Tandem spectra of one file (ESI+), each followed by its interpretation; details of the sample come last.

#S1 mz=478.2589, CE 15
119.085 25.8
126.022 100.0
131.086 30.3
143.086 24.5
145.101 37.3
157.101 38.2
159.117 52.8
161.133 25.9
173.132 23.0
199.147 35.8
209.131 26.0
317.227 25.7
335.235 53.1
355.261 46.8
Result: Composition C26H40NO5S+; not identified further. Retention time: 10.6 min.
Fragment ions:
317.227 C24H29+
173.132 C13H17+
161.133 C12H17+
159.117 C12H15+
157.101 C12H13+
145.101 C11H13+
143.086 C11H11+
131.086 C10H11+
126.022 C2H8NO3S+
119.085 C9H11+

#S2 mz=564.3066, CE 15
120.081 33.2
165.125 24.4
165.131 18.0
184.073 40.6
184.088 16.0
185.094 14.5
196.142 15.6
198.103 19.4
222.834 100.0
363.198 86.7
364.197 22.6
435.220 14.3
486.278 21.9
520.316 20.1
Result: Unassigned. Retention time: 11.0 min.

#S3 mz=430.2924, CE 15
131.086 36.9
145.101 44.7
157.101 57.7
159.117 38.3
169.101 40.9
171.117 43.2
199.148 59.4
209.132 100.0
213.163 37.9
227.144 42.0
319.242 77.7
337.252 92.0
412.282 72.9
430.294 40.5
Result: Composition C26H40NO4+; not identified further. Retention time: 11.1 min.
Fragment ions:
430.294 C26H40NO4+ precursor
337.252 C24H33O+
319.242 C24H31+
227.144 C16H19O+
213.163 C16H21+
209.132 C16H17+
199.148 C15H19+
171.117 C13H15+
169.101 C13H13+
159.117 C12H15+
157.101 C12H13+
145.101 C11H13+
131.086 C10H11+

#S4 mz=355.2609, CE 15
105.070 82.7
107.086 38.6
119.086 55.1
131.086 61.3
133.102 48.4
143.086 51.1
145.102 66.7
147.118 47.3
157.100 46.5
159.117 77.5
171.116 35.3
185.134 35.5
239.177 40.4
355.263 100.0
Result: Composition C24H35O2+; not identified further. Retention time: 11.1 min.
Fragment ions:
355.263 C24H35O2+ precursor
171.116 C13H15+
159.117 C12H15+
147.118 C11H15+
145.102 C11H13+
143.086 C11H11+
133.102 C10H13+
131.086 C10H11+
119.086 C9H11+
107.086 C8H11+
105.070 C8H9+

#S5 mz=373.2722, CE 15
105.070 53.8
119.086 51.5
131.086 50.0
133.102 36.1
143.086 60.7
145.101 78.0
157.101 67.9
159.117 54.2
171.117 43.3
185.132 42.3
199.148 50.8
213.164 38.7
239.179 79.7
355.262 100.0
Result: Composition C24H37O3+; not identified further. Likely class: Steroids and steroid derivatives. Retention time: 11.5 min.
Fragment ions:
355.262 C24H35O2+
239.179 C18H23+
213.164 C16H21+
199.148 C15H19+
185.132 C14H17+
171.117 C13H15+
159.117 C12H15+
157.101 C12H13+
145.101 C11H13+
143.086 C11H11+
133.102 C10H13+
131.086 C10H11+
119.086 C9H11+
105.070 C8H9+

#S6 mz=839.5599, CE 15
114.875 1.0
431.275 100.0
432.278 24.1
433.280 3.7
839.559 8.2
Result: Composition C48H80NaO10+; not identified further. Retention time: 11.6 min.
Fragment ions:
839.559 C48H80NaO10+ precursor
431.275 C33H35+

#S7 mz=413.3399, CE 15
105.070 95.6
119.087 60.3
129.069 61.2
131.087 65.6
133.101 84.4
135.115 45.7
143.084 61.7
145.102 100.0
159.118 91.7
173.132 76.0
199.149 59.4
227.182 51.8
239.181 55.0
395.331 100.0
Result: Composition C28H45O2+; not identified further. Likely class: Steroids and steroid derivatives. Retention time: 11.9 min.
Fragment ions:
395.331 C28H43O+
239.181 C18H23+
199.149 C15H19+
173.132 C13H17+
159.118 C12H15+
145.102 C11H13+
133.101 C10H13+
105.070 C8H9+

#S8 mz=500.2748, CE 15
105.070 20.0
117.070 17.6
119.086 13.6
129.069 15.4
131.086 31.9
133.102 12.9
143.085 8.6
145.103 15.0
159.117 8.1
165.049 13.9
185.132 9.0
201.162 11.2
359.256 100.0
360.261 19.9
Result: LPE 20:5, C25H42NO7P, [M+H]+; lysophosphatidylethanolamine by its class-specific fragments. Retention time: 12.2 min.
Fragment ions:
185.132 C14H17+
159.117 C12H15+
133.102 C10H13+
131.086 C10H11+
129.069 C10H9+
119.086 C9H11+
117.070 C9H9+
105.070 C8H9+

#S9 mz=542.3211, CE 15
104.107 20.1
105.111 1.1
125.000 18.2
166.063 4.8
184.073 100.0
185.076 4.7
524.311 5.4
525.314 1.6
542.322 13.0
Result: LPC 20:5, C28H48NO7P, [M+H]+; lysophosphatidylcholine by its class-specific fragments. Double-bond position and branching are not determined. Retention time: 12.2 min.
Fragment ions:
542.322 C28H49NO7P+ precursor
184.073 C5H15NO4P+
166.063 C5H13NO3P+
125.000 C2H6O4P+
104.107 C5H14NO+

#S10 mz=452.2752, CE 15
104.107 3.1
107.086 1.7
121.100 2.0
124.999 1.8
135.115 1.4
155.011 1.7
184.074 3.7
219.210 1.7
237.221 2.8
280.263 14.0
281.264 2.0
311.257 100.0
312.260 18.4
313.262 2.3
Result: LPE 16:1, C21H42NO7P, [M+H]+; lysophosphatidylethanolamine by its class-specific fragments. Double-bond position and branching are not determined. Retention time: 12.4 min.
Fragment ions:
311.257 C19H35O3+
280.263 C18H34NO+

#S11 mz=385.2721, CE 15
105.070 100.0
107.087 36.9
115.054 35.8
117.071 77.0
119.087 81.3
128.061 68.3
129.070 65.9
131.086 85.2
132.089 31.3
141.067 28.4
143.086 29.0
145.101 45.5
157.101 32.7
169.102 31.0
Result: The ion is best explained as C25H37O3+. Retention time: 12.5 min.
Fragment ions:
169.102 C13H13+
157.101 C12H13+
145.101 C11H13+
143.086 C11H11+
131.086 C10H11+
129.070 C10H9+
119.087 C9H11+
117.071 C9H9+
115.054 C9H7+
105.070 C8H9+

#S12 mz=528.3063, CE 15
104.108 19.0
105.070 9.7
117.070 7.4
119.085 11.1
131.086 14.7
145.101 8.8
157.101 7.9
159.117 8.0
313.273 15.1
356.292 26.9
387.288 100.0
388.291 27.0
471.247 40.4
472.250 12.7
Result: Composition C27H47NO7P+; not identified further. Likely class: Glycerophospholipids. Retention time: 12.7 min.
Fragment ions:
387.288 C25H39O3+
313.273 C19H37O3+
159.117 C12H15+
157.101 C12H13+
145.101 C11H13+
131.086 C10H11+
119.085 C9H11+
117.070 C9H9+
105.070 C8H9+
104.108 C5H14NO+

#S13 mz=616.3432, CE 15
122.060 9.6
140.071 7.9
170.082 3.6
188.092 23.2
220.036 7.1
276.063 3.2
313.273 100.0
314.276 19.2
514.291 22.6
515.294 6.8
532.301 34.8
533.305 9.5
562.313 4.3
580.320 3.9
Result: Ion C27H55NO12P+, likely [M+H]+ of C27H54NO12P; structure open. Retention time: 12.7 min.
Ranked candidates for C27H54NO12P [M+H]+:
CCCCCCCCCCCCCCCC(=O)OCC(O)COP(=O)(O)OCCNCC1(O)OCC(O)C(O)C1O (41%)
CCCCCCCCCCCCCCCC(=O)OC(CO)COP(=O)(O)OCCNCC1(O)OCC(O)C(O)C1O (13%)
not listed (46%)
Fragment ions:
562.313 C27H49NO9P+
313.273 C19H37O3+
220.036 C7H11NO5P+
188.092 C8H14NO4+
140.071 C7H10NO2+
122.060 C7H8NO+

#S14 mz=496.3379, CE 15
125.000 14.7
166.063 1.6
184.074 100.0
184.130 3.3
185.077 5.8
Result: Composition C24H51NO7P+; not identified further. Likely class: Glycerophospholipids. Retention time: 12.7 min.
Fragment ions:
184.074 C5H15NO4P+
125.000 C2H6O4P+

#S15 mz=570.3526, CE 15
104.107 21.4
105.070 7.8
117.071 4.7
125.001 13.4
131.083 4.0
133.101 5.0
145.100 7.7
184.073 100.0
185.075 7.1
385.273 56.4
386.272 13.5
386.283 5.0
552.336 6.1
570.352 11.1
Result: [M+H]+ of LPC 22:5, C30H52NO7P (rule-based lipid annotation). Retention time: 12.7 min.
Fragment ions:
570.352 C30H53NO7P+ precursor
184.073 C5H15NO4P+
145.100 C11H13+
133.101 C10H13+
125.001 C2H6O4P+
117.071 C9H9+
105.070 C8H9+
104.107 C5H14NO+

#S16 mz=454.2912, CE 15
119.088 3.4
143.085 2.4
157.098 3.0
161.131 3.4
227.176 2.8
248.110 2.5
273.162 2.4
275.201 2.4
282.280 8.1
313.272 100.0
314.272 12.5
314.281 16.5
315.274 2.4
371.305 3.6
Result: Fragments are those of a lysophosphatidylethanolamine. Mass fits LPE 16:0, C21H44NO7P, as [M+H]+. Retention time: 12.8 min.
Fragment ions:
282.280 C18H36NO+

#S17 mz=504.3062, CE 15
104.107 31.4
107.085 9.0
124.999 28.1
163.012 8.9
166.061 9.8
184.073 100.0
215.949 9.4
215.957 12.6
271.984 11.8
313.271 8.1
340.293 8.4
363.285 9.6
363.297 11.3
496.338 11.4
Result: Best ion formula, uncertain: C25H47NO7P+. Likely class: Glycerophospholipids. Retention time: 12.8 min.
Fragment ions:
184.073 C5H15NO4P+
107.085 C8H11+
104.107 C5H14NO+

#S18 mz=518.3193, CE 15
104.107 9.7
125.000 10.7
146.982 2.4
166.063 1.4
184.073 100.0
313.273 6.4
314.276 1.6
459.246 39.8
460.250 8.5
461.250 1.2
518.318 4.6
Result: Composition C24H50NNaO7P+; not identified further. Likely class: Glycerophospholipids. Retention time: 12.9 min.
Fragment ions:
518.318 C24H50NNaO7P+ precursor
459.246 C21H41NaO7P+
313.273 C19H37O3+
104.107 C5H14NO+

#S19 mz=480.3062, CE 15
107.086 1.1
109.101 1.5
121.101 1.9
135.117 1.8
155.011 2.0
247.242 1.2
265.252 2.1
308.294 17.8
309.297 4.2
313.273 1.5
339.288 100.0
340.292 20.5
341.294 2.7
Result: Level 3: LPE 18:1 | C23H46NO7P | [M+H]+. Retention time: 12.9 min.
Fragment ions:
339.288 C21H39O3+
308.294 C20H38NO+

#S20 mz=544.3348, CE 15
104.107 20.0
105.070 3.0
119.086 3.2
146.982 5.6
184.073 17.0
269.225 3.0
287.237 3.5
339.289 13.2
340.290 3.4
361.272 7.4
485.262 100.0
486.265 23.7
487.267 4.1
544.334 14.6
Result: Ion C26H52NNaO7P+, likely [M+Na]+ of C26H52NO7P; structure open. Likely class: Glycerophospholipids. Retention time: 13.0 min.
Fragment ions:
544.334 C26H52NNaO7P+ precursor
485.262 C23H43NaO7P+
361.272 C21H38NaO3+
146.982 C2H5NaO4P+
104.107 C5H14NO+

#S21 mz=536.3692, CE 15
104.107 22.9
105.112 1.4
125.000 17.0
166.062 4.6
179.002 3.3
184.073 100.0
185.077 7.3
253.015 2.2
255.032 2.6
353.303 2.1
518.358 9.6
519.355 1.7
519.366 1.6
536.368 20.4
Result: Fragments are those of a lysophosphatidylcholine. Mass fits LPC 19:1, C27H54NO7P, as [M+H]+. Retention time: 13.3 min.
Fragment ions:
536.368 C27H55NO7P+ precursor
518.358 C27H53NO6P+
184.073 C5H15NO4P+
166.062 C5H13NO3P+
125.000 C2H6O4P+
104.107 C5H14NO+

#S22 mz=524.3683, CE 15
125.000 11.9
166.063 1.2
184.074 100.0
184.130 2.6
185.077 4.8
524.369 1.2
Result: Composition C26H55NO7P+; not identified further. Retention time: 13.4 min.
Fragment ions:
524.369 C26H55NO7P+ precursor
184.074 C5H15NO4P+
125.000 C2H6O4P+

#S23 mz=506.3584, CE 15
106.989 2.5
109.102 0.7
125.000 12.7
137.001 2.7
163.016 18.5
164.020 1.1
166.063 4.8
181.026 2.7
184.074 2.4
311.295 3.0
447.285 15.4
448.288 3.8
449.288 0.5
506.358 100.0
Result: [M+H]+ of C26H52NO6P. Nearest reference: LPC O-18:2; the fit is partial. Double-bond position and branching are not determined. Compound class: ether lysophosphatidylcholine. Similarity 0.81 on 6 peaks. Retention time: 13.5 min.
Fragment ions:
506.358 C26H53NO6P+ precursor
447.285 C23H44O6P+
184.074 C5H15NO4P+
181.026 C5H10O5P+
163.016 C5H8O4P+
125.000 C2H6O4P+

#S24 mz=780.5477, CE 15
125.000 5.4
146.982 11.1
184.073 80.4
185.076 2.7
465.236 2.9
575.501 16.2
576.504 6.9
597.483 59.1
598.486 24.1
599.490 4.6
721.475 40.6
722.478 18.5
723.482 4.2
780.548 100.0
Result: Composition C42H80NNaO8P+; not identified further. Retention time: 13.7 min.
Fragment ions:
780.548 C42H80NNaO8P+ precursor
721.475 C39H71NaO8P+
146.982 C2H5NaO4P+

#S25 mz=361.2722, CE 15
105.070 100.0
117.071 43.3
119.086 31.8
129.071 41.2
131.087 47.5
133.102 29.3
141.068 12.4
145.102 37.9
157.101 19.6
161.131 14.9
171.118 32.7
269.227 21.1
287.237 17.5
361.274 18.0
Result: Composition C23H37O3+; not identified further. Retention time: 14.1 min.
Fragment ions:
361.274 C23H37O3+ precursor
287.237 C20H31O+
269.227 C20H29+
171.118 C13H15+
157.101 C12H13+
145.102 C11H13+
131.087 C10H11+
119.086 C9H11+
105.070 C8H9+

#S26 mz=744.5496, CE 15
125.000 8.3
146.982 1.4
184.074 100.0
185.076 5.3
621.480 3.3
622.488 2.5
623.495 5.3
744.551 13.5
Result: Ion C41H79NO8P+, likely [M+H]+ of C41H78NO8P; structure open. Likely class: Glycerophospholipids. Retention time: 14.3 min.
Fragment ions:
744.551 C41H79NO8P+ precursor
184.074 C5H15NO4P+
125.000 C2H6O4P+

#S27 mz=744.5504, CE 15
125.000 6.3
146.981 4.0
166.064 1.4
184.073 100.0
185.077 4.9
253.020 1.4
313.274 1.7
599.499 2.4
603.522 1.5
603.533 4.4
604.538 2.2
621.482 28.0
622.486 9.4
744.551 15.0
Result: Ion C41H79NO8P+, likely [M+H]+ of C41H78NO8P; structure open. Likely class: Glycerophospholipids. Retention time: 14.7 min.
Fragment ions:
744.551 C41H79NO8P+ precursor
603.533 C39H71O4+
184.073 C5H15NO4P+
125.000 C2H6O4P+

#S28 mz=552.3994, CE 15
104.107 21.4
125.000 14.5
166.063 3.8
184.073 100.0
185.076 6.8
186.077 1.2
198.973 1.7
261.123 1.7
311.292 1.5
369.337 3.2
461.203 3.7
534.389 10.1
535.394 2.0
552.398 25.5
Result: LPC 20:0, C28H58NO7P, [M+H]+; lysophosphatidylcholine by its class-specific fragments. Retention time: 14.8 min.
Fragment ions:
552.398 C28H59NO7P+ precursor
184.073 C5H15NO4P+
125.000 C2H6O4P+
104.107 C5H14NO+

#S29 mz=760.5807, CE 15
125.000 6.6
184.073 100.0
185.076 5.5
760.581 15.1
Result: Ion C42H83NO8P+, likely [M+H]+ of C42H82NO8P; structure open. Retention time: 14.8 min.
Fragment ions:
760.581 C42H83NO8P+ precursor
184.073 C5H15NO4P+
125.000 C2H6O4P+

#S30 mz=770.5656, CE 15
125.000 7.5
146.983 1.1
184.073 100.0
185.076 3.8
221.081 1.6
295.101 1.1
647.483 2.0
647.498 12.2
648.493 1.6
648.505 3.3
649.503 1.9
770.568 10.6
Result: Composition C43H81NO8P+; not identified further. Likely class: Glycerophospholipids. Retention time: 14.9 min.
Fragment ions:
770.568 C43H81NO8P+ precursor
647.498 C36H72O7P+
184.073 C5H15NO4P+
125.000 C2H6O4P+

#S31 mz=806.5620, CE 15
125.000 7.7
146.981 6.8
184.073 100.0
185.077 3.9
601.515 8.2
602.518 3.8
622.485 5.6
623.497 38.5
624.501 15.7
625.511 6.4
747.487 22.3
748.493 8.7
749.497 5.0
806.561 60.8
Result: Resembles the [M+Na]+ spectrum of PC 36:1 (m/z 810.5983); the precursor differs by -H4. So [M+Na]+ of C44H82NO8P. Likely change: four fewer hydrogens (two more double bonds or rings). Treat the relationship as a lead only. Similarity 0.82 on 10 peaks. Retention time: 15.6 min.
Fragment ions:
806.561 C44H82NNaO8P+ precursor
146.981 C2H5NaO4P+

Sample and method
Instrument: Waters SYNAPT G2-S
